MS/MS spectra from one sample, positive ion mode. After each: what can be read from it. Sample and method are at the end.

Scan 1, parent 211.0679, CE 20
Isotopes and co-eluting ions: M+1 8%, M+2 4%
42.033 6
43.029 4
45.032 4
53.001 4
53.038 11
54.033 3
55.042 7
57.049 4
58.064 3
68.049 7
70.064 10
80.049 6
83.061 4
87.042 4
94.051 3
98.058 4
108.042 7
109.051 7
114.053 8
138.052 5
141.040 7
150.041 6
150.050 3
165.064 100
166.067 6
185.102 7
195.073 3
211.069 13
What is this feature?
C9H11N2O4+; most likely C9H10N2O4 as [M+H]+. No structure assigned. Likely class: Carboxylic acids and derivatives. Estimated probability 0.95. RT 312 s.
Fragment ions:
- 211.069 C9H11N2O4+ precursor
- 165.064 C8H9N2O2+ (CH2O2 lost)
- 114.053 C5H8NO2+ (C4H3NO2 lost)
- 108.042 C6H6NO+
- 80.049 C5H6N+
- 70.064 C4H8N+
- 68.049 C4H6N+
- 53.038 C4H5+
- 53.001 C3HO+
- 45.032 C2H5O+
- 42.033 C2H4N+

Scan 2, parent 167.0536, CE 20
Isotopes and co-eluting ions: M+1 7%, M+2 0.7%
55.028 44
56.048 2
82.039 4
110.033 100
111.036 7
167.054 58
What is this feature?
Composition C6H7N4O2+; not identified further. Likely class: Imidazopyrimidines. Estimated probability 1.00. RT 314 s.
Fragment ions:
- 167.054 C6H7N4O2+ precursor
- 110.033 C4H4N3O+ (C2H3NO lost)
- 55.028 C2H3N2+

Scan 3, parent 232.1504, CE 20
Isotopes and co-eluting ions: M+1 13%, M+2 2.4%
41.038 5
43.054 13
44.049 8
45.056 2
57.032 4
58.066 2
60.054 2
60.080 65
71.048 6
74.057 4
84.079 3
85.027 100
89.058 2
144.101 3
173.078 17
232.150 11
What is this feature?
Composition C11H22NO4+; not identified further. Estimated probability 0.92. RT 315 s.
Fragment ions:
- 173.078 C8H13O4+ (C3H9N lost)
- 85.027 C4H5O2+
- 71.048 C4H7O+
- 60.080 C3H10N+
- 44.049 C2H6N+
- 43.054 C3H7+
- 41.038 C3H5+

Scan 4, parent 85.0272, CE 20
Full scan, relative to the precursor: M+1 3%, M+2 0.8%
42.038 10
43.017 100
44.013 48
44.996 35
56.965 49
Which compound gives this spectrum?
Composition C4H5O2+; not identified further. Possibly formed in the source. Estimated probability 0.96. RT 317 s.
Fragment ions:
- 44.996 CHO2+ (C3H4 lost)
- 43.017 C2H3O+ (C2H2O lost)

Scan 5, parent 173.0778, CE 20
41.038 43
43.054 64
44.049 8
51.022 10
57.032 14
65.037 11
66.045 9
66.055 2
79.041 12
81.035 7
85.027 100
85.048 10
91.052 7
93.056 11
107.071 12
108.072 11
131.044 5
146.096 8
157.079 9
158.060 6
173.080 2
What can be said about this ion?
Composition C8H13O4+; not identified further. Possibly formed in the source. Estimated probability 1.00. RT 319 s.
Fragment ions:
- 173.080 C8H13O4+ precursor
- 107.071 C4H11O3+ (C4H2O lost)
- 91.052 C7H7+ (CH6O4 lost)
- 85.027 C4H5O2+ (C4H8O2 lost)
- 65.037 C5H5+
- 57.032 C3H5O+
- 51.022 C4H3+
- 43.054 C3H7+
- 41.038 C3H5+

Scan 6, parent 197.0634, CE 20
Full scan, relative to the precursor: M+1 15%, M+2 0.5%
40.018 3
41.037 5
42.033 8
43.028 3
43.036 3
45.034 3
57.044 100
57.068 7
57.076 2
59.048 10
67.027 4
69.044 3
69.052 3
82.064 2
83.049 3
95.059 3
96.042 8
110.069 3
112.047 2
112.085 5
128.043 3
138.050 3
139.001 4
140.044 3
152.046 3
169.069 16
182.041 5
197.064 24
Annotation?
C7H9N4O3+; most likely C7H8N4O3 as [M+H]+. No structure assigned. Likely class: Imidazopyrimidines. Estimated probability 0.96. RT 326 s.
Candidates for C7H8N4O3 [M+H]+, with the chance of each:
- 1,3-dimethyluric acid, Cn1c(=O)c2[nH]c(=O)[nH]c2n(C)c1=O (44%)
- 1,9-dimethyluric acid, Cn1c(=O)[nH]c2c([nH]c(=O)n2C)c1=O (7%)
- CN1C(=O)NC2=NC(=O)N(C)C2C1=O (4%)
- not listed (45%)
Fragment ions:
- 197.064 C7H9N4O3+ precursor
- 169.069 C6H9N4O2+ (CO lost)
- 59.048 C3H7O+
- 57.068 C4H9+
- 57.044 C2H5N2+
- 42.033 C2H4N+
- 41.037 C3H5+

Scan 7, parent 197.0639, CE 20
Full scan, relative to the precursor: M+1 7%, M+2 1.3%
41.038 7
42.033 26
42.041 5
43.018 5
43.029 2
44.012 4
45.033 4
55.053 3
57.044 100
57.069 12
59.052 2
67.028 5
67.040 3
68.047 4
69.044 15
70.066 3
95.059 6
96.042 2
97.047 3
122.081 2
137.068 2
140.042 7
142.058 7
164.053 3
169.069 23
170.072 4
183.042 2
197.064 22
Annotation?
C7H9N4O3+; most likely C7H8N4O3 as [M+H]+. No structure assigned. Likely class: Imidazopyrimidines. Estimated probability 0.97. RT 327 s.
Candidates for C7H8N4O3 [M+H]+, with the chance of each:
- 1,3-dimethyluric acid, Cn1c(=O)c2[nH]c(=O)[nH]c2n(C)c1=O (45%)
- 1,9-dimethyluric acid, Cn1c(=O)[nH]c2c([nH]c(=O)n2C)c1=O (7%)
- CN1C(=O)NC2=NC(=O)N(C)C2C1=O (4%)
- not listed (44%)
Fragment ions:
- 197.064 C7H9N4O3+ precursor
- 169.069 C6H9N4O2+ (CO lost)
- 95.059 C5H7N2+
- 69.044 C3H5N2+
- 67.028 C3H3N2+
- 57.069 C4H9+
- 57.044 C2H5N2+
- 45.033 C2H5O+
- 43.018 C2H3O+
- 42.033 C2H4N+
- 41.038 C3H5+

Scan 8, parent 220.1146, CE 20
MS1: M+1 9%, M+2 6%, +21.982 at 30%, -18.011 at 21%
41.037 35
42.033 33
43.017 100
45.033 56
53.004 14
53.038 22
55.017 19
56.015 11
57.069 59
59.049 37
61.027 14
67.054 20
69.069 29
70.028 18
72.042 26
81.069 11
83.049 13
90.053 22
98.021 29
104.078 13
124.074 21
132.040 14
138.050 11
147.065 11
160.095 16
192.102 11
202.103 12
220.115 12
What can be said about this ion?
C9H18NO5+; most likely C9H17NO5 as [M+H]+. No structure assigned. Estimated probability 0.95. RT 327 s.
Candidates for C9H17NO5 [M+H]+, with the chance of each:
- pantothenic acid, CC(C)(CO)C(O)C(=O)NCCC(=O)O (22%)
- not listed (78%)
Fragment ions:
- 220.115 C9H18NO5+ precursor
- 160.095 C7H14NO3+ (C2H4O2 lost)
- 147.065 C6H11O4+ (C3H7NO lost)
- 124.074 C7H10NO+ (C2H8O4 lost)
- 98.021 C4H4NO2+
- 90.053 C3H8NO2+
- 83.049 C5H7O+
- 81.069 C6H9+
- 72.042 C3H6NO+
- 70.028 C3H4NO+
- 69.069 C5H9+
- 67.054 C5H7+
- 61.027 C2H5O2+
- 59.049 C3H7O+
- 57.069 C4H9+
- 56.015 C2H2NO+
- 55.017 C3H3O+
- 53.038 C4H5+
- 53.004 C3HO+
- 45.033 C2H5O+
- 43.017 C2H3O+
- 42.033 C2H4N+
- 41.037 C3H5+

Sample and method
Species: Homo sapiens
MS platform: Bruker TIMS tof MS
Extract: untreated raw urine
Material: urine
Run details: sample source: Urine; chromatography: Reversed phase; Bruker Intensity Solo 1.8 C18-2 (2.1 × 100 mm 1.8 μm 90 Å); factor: Metabolite peak Area
Project: Evaluation of FASP protocol for a mass spectrometry based multiomics analysis of urine sample
